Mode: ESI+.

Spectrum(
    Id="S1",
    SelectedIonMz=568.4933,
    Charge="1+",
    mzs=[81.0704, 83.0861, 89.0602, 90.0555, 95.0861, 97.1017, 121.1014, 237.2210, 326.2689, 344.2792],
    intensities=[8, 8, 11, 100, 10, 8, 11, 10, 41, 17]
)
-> The ion is C34H66NO5+. Likely class: Carboxylic acids and derivatives. tR 707 s.
Assigned peaks: 344.2792: C19H38NO4+; 326.2689: C19H36NO3+; 237.2210: C16H29O+; 97.1017: C7H13+; 95.0861: C7H11+; 90.0555: C3H8NO2+; 83.0861: C6H11+; 81.0704: C6H9+

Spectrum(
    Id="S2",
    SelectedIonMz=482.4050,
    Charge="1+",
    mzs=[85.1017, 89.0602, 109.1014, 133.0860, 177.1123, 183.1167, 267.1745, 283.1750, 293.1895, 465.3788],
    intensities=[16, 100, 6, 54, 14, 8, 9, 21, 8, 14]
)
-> C25H56NO7+; most likely C25H52O7 as [M+NH4]+. No structure assigned. Likely class: Organooxygen compounds. tR 661 s.
Assigned peaks: 465.3788: C25H53O7+ (NH3 lost); 283.1750: C12H27O7+; 183.1167: C14H15+; 109.1014: C8H13+; 85.1017: C6H13+
Chance of each structure for C25H52O7 [M+NH4]+: CCCCCCCCCCCCCOCCOCCOCCOCCOCCOCCO 30%; CC(C)CCCCCCCCCCOCCOCCOCCOCCOCCOCCO 9%; not listed 61%

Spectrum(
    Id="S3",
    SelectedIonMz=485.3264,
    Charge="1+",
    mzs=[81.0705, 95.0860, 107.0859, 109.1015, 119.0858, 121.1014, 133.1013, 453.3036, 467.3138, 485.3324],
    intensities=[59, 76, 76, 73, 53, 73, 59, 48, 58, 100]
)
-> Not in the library, but it fragments like a known compound (CC1(C(=O)O)CCC2(C)CCC3(C)C(=C2C1)CC(=O)C1C2(C)CCC(=O)C(C)(C)C2CCC13C) offset by +15.9949 = +O. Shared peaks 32, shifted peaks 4. Ion C30H45O5+, neutral C30H44O5. Reads as an extra oxygen (hydroxylated or oxidized form). The formula is firmer than the structure. tR 664 s.
Assigned peaks: 485.3324: C30H45O5+ precursor; 119.0858: C9H11+; 109.1015: C8H13+; 107.0859: C8H11+; 95.0860: C7H11+; 81.0705: C6H9+

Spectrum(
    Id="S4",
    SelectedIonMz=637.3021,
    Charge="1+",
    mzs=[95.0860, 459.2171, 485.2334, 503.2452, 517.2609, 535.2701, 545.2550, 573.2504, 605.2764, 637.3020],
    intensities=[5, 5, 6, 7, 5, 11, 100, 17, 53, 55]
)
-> C37H41N4O6+; most likely C37H40N4O6 as [M+H]+. No structure assigned. Likely class: Tetrapyrroles and derivatives. tR 699 s.
Assigned peaks: 637.3020: C37H41N4O6+ precursor; 605.2764: C36H37N4O5+ (CH4O lost); 573.2504: C35H33N4O4+ (C2H8O2 lost); 545.2550: C34H33N4O3+ (C3H8O3 lost); 535.2701: C33H35N4O3+; 517.2609: C33H33N4O2+; 503.2452: C32H31N4O2+; 459.2171: C29H31O5+; 95.0860: C7H11+
Chance of each structure for C37H40N4O6 [M+H]+: C=Cc1c(C)c2cc3nc(c(CC(=O)OC)c4nc(cc5[nH]c(cc1[nH]2)c(C)c5CC)C(C)=C4C(=O)OC)C(=CCC(=O)OC)C3C 26%; C=Cc1c(C)c2cc3nc(c(CCC(=O)OC)c4nc(cc5[nH]c(cc1[nH]2)c(C)c5CC)C(C)=C4C(=O)OC)C(CCC(=O)O)=C3C 3%; not listed 71%

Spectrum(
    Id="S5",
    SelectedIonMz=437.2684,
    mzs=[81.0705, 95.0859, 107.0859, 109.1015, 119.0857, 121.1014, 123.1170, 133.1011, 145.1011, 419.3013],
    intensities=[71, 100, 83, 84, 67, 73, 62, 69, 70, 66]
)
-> Not annotated. tR 665 s.

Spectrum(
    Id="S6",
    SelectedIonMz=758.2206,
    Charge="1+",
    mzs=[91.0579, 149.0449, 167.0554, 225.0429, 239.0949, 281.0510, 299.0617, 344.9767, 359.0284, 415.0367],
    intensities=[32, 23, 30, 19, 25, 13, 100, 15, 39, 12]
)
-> Unknown. tR 707 s.

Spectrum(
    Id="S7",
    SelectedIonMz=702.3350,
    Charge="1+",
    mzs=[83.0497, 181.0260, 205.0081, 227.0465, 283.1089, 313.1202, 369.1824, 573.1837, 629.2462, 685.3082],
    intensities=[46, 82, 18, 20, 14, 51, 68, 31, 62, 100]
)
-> Level 4: C40H46F2N3O6+. tR 666 s.
Assigned peaks: 685.3082: C40H43F2N2O6+ (NH3 lost); 629.2462: C36H35F2N2O6+ (C4H11N lost); 573.1837: C32H27F2N2O6+; 227.0465: C9H8FN2O4+; 181.0260: C4H6FN2O5+; 83.0497: C5H7O+

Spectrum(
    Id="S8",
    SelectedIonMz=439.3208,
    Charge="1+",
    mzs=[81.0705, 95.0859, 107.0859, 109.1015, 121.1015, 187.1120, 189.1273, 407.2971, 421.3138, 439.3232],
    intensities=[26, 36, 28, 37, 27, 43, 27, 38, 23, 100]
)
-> The ion is C29H43O3+. tR 697 s.
Assigned peaks: 439.3232: C29H43O3+ precursor; 189.1273: C13H17O+; 109.1015: C8H13+; 107.0859: C8H11+; 95.0859: C7H11+; 81.0705: C6H9+

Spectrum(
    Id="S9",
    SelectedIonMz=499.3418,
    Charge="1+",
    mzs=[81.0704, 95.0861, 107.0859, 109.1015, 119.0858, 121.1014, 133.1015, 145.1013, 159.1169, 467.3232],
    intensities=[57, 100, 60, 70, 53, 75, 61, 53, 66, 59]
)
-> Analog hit: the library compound | COC(=O)C1(C)CCC2(C)CCC3(C)C(=C2C1)CC(=O)C1C2(C)CCC(=O)C(C)(C)C2CCC13C | [M+H]+ | delta +15.9949 | +O. 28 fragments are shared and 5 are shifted. So [M+H]+ of C31H46O5. The scaffold is a hypothesis. tR 681 s.
Assigned peaks: 119.0858: C9H11+; 109.1015: C8H13+; 107.0859: C8H11+; 95.0861: C7H11+; 81.0704: C6H9+

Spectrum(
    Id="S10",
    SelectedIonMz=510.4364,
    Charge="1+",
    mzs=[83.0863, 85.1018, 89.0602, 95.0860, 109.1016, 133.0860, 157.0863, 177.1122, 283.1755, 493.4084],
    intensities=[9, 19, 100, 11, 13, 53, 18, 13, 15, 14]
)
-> C27H60NO7+; most likely C27H56O7 as [M+NH4]+. No structure assigned. Likely class: Organooxygen compounds. tR 689 s.
Assigned peaks: 283.1755: C12H27O7+; 109.1016: C8H13+; 95.0860: C7H11+; 85.1018: C6H13+; 83.0863: C6H11+
Chance of each structure for C27H56O7 [M+NH4]+: CCCCCCCCCCCCCCCOCCOCCOCCOCCOCCOCCO 52%; not listed 48%

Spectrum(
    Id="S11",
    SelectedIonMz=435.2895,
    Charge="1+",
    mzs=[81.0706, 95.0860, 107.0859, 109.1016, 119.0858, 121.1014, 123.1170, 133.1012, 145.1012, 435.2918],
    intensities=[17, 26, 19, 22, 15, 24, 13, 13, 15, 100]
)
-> The ion is C29H39O3+. tR 671 s.
Assigned peaks: 435.2918: C29H39O3+ precursor; 123.1170: C9H15+; 119.0858: C9H11+; 109.1016: C8H13+; 107.0859: C8H11+; 95.0860: C7H11+; 81.0706: C6H9+

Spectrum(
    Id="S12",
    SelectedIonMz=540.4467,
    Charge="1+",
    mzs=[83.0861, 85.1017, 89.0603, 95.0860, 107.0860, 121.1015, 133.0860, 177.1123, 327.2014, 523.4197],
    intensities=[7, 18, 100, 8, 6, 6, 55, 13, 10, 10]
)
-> C28H62NO8+; most likely C28H58O8 as [M+NH4]+. No structure assigned. Likely class: Organooxygen compounds. tR 674 s.
Assigned peaks: 523.4197: C28H59O8+ (NH3 lost); 327.2014: C14H31O8+; 107.0860: C8H11+; 95.0860: C7H11+; 85.1017: C6H13+; 83.0861: C6H11+
Chance of each structure for C28H58O8 [M+NH4]+: CCCCCCCCCCCCCCOCCOCCOCCOCCOCCOCCOCCO 52%; not listed 48%

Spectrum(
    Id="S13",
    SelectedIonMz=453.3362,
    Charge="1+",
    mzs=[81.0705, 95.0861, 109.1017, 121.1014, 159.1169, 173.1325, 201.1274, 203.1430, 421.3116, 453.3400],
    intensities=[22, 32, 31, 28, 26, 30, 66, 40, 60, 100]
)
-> Not annotated. tR 711 s.

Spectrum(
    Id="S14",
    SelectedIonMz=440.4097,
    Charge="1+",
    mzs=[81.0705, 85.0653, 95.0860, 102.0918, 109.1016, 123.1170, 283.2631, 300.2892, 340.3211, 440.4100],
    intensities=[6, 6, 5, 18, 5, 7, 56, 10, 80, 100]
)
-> C27H54NO3+; most likely C27H53NO3 as [M+H]+. No structure assigned. tR 687 s.
Assigned peaks: 440.4100: C27H54NO3+ precursor; 340.3211: C21H42NO2+; 300.2892: C18H38NO2+; 283.2631: C18H35O2+; 123.1170: C9H15+; 109.1016: C8H13+; 102.0918: C5H12NO+; 95.0860: C7H11+; 85.0653: C5H9O+; 81.0705: C6H9+
Chance of each structure for C27H53NO3 [M+H]+: CCCCCCCCCCCCCCCC(=O)OCCN1C(C)(C)CC(O)CC1(C)C (in silico) 20%; not listed 80%

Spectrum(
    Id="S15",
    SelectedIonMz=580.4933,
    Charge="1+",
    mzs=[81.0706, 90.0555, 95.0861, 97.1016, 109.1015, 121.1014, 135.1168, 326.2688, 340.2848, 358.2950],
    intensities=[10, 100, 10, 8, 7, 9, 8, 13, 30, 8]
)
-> C35H66NO5+; most likely C35H65NO5 as [M+H]+. No structure assigned. Likely class: Carboxylic acids and derivatives. tR 710 s.
Assigned peaks: 358.2950: C20H40NO4+; 340.2848: C20H38NO3+; 326.2688: C19H36NO3+; 135.1168: C10H15+; 109.1015: C8H13+; 97.1016: C7H13+; 95.0861: C7H11+; 90.0555: C3H8NO2+; 81.0706: C6H9+
Chance of each structure for C35H65NO5 [M+H]+: COC(=O)CNC(=O)CC(CCCCCCCCCCCC(C)C)OC(=O)CCC=CCCCCCCCC(C)C 28%; not listed 72%

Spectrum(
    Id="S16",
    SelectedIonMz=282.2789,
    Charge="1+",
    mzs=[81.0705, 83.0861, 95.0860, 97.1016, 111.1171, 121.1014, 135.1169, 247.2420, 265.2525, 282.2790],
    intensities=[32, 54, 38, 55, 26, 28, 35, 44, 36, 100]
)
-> The ion is C18H36NO+. Likely class: Fatty Acyls. May be an in-source fragment. tR 670 s.
Assigned peaks: 282.2790: C18H36NO+ precursor; 265.2525: C18H33O+ (NH3 lost); 247.2420: C18H31+ (H2O + NH3 lost); 135.1169: C10H15+; 111.1171: C8H15+; 97.1016: C7H13+; 95.0860: C7H11+; 83.0861: C6H11+; 81.0705: C6H9+

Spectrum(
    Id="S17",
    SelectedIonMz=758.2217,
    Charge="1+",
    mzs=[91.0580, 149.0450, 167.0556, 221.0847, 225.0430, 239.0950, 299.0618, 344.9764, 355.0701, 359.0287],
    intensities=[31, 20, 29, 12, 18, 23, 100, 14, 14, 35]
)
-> Unknown. tR 695 s.

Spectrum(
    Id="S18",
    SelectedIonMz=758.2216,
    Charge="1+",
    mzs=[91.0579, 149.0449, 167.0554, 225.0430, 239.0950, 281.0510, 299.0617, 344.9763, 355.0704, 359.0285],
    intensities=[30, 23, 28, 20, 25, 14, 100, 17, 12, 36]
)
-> Not annotated. tR 701 s.

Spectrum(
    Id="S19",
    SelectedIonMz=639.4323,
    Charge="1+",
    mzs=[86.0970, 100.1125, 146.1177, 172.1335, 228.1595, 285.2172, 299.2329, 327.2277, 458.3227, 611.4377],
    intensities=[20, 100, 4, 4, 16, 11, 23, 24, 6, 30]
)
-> C33H59N4O8+; most likely C33H58N4O8 as [M+H]+. No structure assigned. Likely class: Peptidomimetics. tR 659 s.
Assigned peaks: 611.4377: C32H59N4O7+ (CO lost); 458.3227: C23H44N3O6+; 327.2277: C17H31N2O4+; 299.2329: C16H31N2O3+; 285.2172: C15H29N2O3+; 228.1595: C12H22NO3+; 172.1335: C9H18NO2+; 146.1177: C7H16NO2+; 100.1125: C6H14N+; 86.0970: C5H12N+
Chance of each structure for C33H58N4O8 [M+H]+: Sporidesmolide-I, CC(C)CC1N=C(O)C(C(C)C)N=C(O)C(C(C)C)OC(=O)C(CC(C)C)N(C)C(=O)C(C(C)C)N=C(O)C(C(C)C)OC1=O 30%; CC(C)CC1NC(=O)C(C(C)C)NC(=O)CC(C)COC(=O)C(CC(C)C)N(C)C(=O)C(C(C)C)NC(=O)C(C(C)C)OC1=O 15%; not listed 55%

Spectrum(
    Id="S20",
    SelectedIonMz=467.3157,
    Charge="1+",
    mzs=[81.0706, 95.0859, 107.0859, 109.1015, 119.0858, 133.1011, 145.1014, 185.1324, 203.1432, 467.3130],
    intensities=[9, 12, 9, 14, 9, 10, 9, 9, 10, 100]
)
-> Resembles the [M+H-H2O]+ spectrum of enoxolone (CC1(C(=O)O)CCC2(C)CCC3(C)C(=CC(=O)C4C5(C)CCC(O)C(C)(C)C5CCC43C)C2C1, m/z 453.3363); the precursor differs by +O -H2. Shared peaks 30, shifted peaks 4. That gives C30H43O4+. The scaffold is a hypothesis. tR 706 s.
Assigned peaks: 467.3130: C30H43O4+ precursor; 203.1432: C14H19O+; 185.1324: C14H17+; 119.0858: C9H11+; 109.1015: C8H13+; 107.0859: C8H11+; 95.0859: C7H11+; 81.0706: C6H9+

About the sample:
Source given for the study: environmental samples
Mass spectrometer: Q Exactive
Preparation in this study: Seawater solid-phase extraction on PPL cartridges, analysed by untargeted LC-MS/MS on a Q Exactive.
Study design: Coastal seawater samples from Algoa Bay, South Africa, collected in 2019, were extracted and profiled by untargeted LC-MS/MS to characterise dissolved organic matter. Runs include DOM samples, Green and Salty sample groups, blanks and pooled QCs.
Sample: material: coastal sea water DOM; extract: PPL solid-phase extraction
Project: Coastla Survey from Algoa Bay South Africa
